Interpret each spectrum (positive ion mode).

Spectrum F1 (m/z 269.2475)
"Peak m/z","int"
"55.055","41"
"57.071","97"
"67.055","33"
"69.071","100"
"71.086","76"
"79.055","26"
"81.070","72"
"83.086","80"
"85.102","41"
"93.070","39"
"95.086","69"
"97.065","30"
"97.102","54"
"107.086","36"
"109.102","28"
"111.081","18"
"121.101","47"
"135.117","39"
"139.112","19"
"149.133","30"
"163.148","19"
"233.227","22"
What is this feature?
Composition C17H33O2+; not identified further. Class: Fatty Acyls. Confidence 1.00. tR 707 s.
Peak formulas, by exact mass: 233.227 C17H29+ (2 H2O lost) | 139.112 C9H15O+ | 135.117 C10H15+ | 121.101 C9H13+ | 111.081 C7H11O+ | 109.102 C8H13+ | 107.086 C8H11+ | 97.102 C7H13+ | 97.065 C6H9O+ | 95.086 C7H11+ | 93.070 C7H9+ | 85.102 C6H13+ | 83.086 C6H11+ | 81.070 C6H9+ | 79.055 C6H7+ | 71.086 C5H11+ | 69.071 C5H9+ | 67.055 C5H7+ | 57.071 C4H9+ | 55.055 C4H7+
Ranked candidates for C17H34O3 [M+H-H2O]+: methyl 7-hydroxyhexadecanoate, CCCCCCCCCC(O)CCCCCC(=O)OC 7% | methyl 10-hydroxyhexadecanoate, CCCCCCC(O)CCCCCCCCC(=O)OC 7% | methyl 8-hydroxyhexadecanoate, CCCCCCCCC(O)CCCCCCC(=O)OC 6% | methyl 6-hydroxyhexadecanoate, CCCCCCCCCCC(O)CCCCC(=O)OC 5% | methyl 9-hydroxyhexadecanoate, CCCCCCCC(O)CCCCCCCC(=O)OC 3% | something else 72%

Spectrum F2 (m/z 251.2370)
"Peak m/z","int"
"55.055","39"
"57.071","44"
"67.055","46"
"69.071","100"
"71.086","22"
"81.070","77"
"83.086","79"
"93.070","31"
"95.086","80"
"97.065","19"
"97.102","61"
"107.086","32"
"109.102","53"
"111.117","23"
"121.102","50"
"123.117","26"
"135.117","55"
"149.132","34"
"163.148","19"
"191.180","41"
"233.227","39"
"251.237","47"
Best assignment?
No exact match. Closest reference: FA 18:1 ([M+H-H2O]+ 265.2526), shifted by -14.0157 (-CH2). That gives C17H31O+. tR 708 s.
Peak formulas, by exact mass: 251.237 C17H31O+ (precursor) | 233.227 C17H29+ (H2O lost) | 191.180 C14H23+ (C3H8O lost) | 163.148 C12H19+ (C5H12O lost) | 149.132 C11H17+ | 135.117 C10H15+ | 123.117 C9H15+ | 121.102 C9H13+ | 111.117 C8H15+ | 109.102 C8H13+ | 107.086 C8H11+ | 97.102 C7H13+ | 97.065 C6H9O+ | 95.086 C7H11+ | 93.070 C7H9+ | 83.086 C6H11+ | 81.070 C6H9+ | 71.086 C5H11+ | 69.071 C5H9+ | 67.055 C5H7+ | 57.071 C4H9+ | 55.055 C4H7+

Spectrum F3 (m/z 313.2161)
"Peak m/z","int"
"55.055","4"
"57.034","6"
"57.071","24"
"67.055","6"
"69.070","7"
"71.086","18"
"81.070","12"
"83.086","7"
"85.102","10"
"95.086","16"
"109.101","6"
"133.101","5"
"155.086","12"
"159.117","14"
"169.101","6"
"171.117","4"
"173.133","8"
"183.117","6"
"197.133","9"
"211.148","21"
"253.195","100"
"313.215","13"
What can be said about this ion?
Composition C21H29O2+; not identified further. Confidence 1.00. tR 714 s.
Peak formulas, by exact mass: 313.215 C21H29O2+ (precursor) | 253.195 C19H25+ (C2H4O2 lost) | 211.148 C16H19+ | 197.133 C15H17+ | 183.117 C14H15+ | 173.133 C13H17+ | 171.117 C13H15+ | 169.101 C13H13+ | 159.117 C12H15+ | 155.086 C12H11+ | 133.101 C10H13+ | 109.101 C8H13+ | 95.086 C7H11+ | 85.102 C6H13+ | 83.086 C6H11+ | 81.070 C6H9+ | 71.086 C5H11+ | 69.070 C5H9+ | 67.055 C5H7+ | 57.071 C4H9+ | 57.034 C3H5O+

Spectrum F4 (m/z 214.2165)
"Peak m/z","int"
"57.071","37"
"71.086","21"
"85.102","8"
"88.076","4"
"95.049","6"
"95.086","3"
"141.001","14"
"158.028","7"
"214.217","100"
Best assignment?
C13H28NO+; most likely C13H27NO as [M+H]+. No structure assigned. Confidence 0.96. tR 714 s.
Peak formulas, by exact mass: 214.217 C13H28NO+ (precursor) | 95.086 C7H11+ | 88.076 C4H10NO+ | 85.102 C6H13+ | 71.086 C5H11+ | 57.071 C4H9+

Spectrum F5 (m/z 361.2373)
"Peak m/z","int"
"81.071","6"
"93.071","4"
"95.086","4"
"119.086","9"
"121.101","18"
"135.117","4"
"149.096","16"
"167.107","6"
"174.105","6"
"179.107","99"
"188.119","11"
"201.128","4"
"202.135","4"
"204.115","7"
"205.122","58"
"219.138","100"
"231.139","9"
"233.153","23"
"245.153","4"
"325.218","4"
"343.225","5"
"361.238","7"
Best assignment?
C22H33O4+; most likely C22H32O4 as [M+H]+. No structure assigned. Confidence 0.82. tR 718 s.
Peak formulas, by exact mass: 361.238 C22H33O4+ (precursor) | 233.153 C15H21O2+ | 231.139 C15H19O2+ | 219.138 C14H19O2+ | 205.122 C13H17O2+ | 201.128 C14H17O+ | 188.119 C13H16O+• | 179.107 C11H15O2+ | 167.107 C10H15O2+ | 149.096 C10H13O+ | 121.101 C9H13+ | 119.086 C9H11+ | 95.086 C7H11+ | 81.071 C6H9+

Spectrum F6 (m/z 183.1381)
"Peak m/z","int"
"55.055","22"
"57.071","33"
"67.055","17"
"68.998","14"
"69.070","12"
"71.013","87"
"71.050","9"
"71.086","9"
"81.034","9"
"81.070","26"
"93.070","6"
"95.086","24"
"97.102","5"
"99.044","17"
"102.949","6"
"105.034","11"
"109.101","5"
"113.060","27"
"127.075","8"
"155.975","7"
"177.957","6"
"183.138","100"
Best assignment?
C11H19O2+; most likely C11H18O2 as [M+H]+. No structure assigned. Confidence 0.94. tR 718 s.
Peak formulas, by exact mass: 183.138 C11H19O2+ (precursor) | 127.075 C7H11O2+ (C4H8 lost) | 113.060 C6H9O2+ (C5H10 lost) | 109.101 C8H13+ (C3H6O2 lost) | 99.044 C5H7O2+ (C6H12 lost) | 97.102 C7H13+ (C4H6O2 lost) | 95.086 C7H11+ (C4H8O2 lost) | 93.070 C7H9+ (C4H10O2 lost) | 81.070 C6H9+ | 81.034 C5H5O+ | 71.086 C5H11+ | 71.050 C4H7O+ | 71.013 C3H3O2+ | 69.070 C5H9+ | 68.998 C3HO2+ | 67.055 C5H7+ | 57.071 C4H9+ | 55.055 C4H7+
Ranked candidates for C11H18O2 [M+H]+: 2-hexyl-2,3-dihydropyran-4-one, CCCCCCC1CC(=O)C=CO1 18% | 4-hexyl-3-hydroxycyclopent-2-en-1-one, CCCCCCC1CC(=O)C=C1O 4% | 3-methyl-2-pentyl-2,3-dihydropyran-4-one, CCCCCC1OC=CC(=O)C1C 4% | 2-methyl-2-pentyl-3H-pyran-4-one, CCCCCC1(C)CC(=O)C=CO1 4% | something else 70%

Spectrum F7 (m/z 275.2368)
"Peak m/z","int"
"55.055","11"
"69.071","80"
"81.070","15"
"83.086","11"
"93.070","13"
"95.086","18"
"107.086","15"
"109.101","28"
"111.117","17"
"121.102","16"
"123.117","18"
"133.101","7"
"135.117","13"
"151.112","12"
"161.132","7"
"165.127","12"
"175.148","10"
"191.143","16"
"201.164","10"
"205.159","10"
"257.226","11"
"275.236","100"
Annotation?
Composition C19H31O+; not identified further. Confidence 1.00. tR 721 s.
Peak formulas, by exact mass: 275.236 C19H31O+ (precursor) | 205.159 C14H21O+ (C5H10 lost) | 201.164 C15H21+ (C4H10O lost) | 191.143 C13H19O+ (C6H12 lost) | 175.148 C13H19+ | 161.132 C12H17+ | 151.112 C10H15O+ | 135.117 C10H15+ | 133.101 C10H13+ | 123.117 C9H15+ | 121.102 C9H13+ | 111.117 C8H15+ | 109.101 C8H13+ | 107.086 C8H11+ | 95.086 C7H11+ | 93.070 C7H9+ | 83.086 C6H11+ | 81.070 C6H9+ | 69.071 C5H9+ | 55.055 C4H7+

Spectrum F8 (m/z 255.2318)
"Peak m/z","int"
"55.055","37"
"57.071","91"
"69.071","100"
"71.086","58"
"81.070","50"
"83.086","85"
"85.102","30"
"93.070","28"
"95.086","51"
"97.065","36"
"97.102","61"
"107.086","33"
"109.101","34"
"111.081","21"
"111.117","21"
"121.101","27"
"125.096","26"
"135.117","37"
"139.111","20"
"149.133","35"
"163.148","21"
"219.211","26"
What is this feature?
Composition C16H31O2+; not identified further. Class: Fatty Acyls. Confidence 1.00. tR 722 s.
Peak formulas, by exact mass: 219.211 C16H27+ (2 H2O lost) | 139.111 C9H15O+ | 135.117 C10H15+ | 125.096 C8H13O+ | 121.101 C9H13+ | 111.117 C8H15+ | 111.081 C7H11O+ | 109.101 C8H13+ | 107.086 C8H11+ | 97.102 C7H13+ | 97.065 C6H9O+ | 95.086 C7H11+ | 93.070 C7H9+ | 85.102 C6H13+ | 83.086 C6H11+ | 81.070 C6H9+ | 71.086 C5H11+ | 69.071 C5H9+ | 57.071 C4H9+ | 55.055 C4H7+

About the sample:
Organism: Mastigocladus laminosus SAG 4.840
Instrument: Q Exactive HF
Extract: solid phase extraction
Material: culture supernatant
Setting: shaking flask culture
Data set: Non-targeted metabolomics with extracts of 20 cyanobacterial strains - contribution to microbeMASST
Accession: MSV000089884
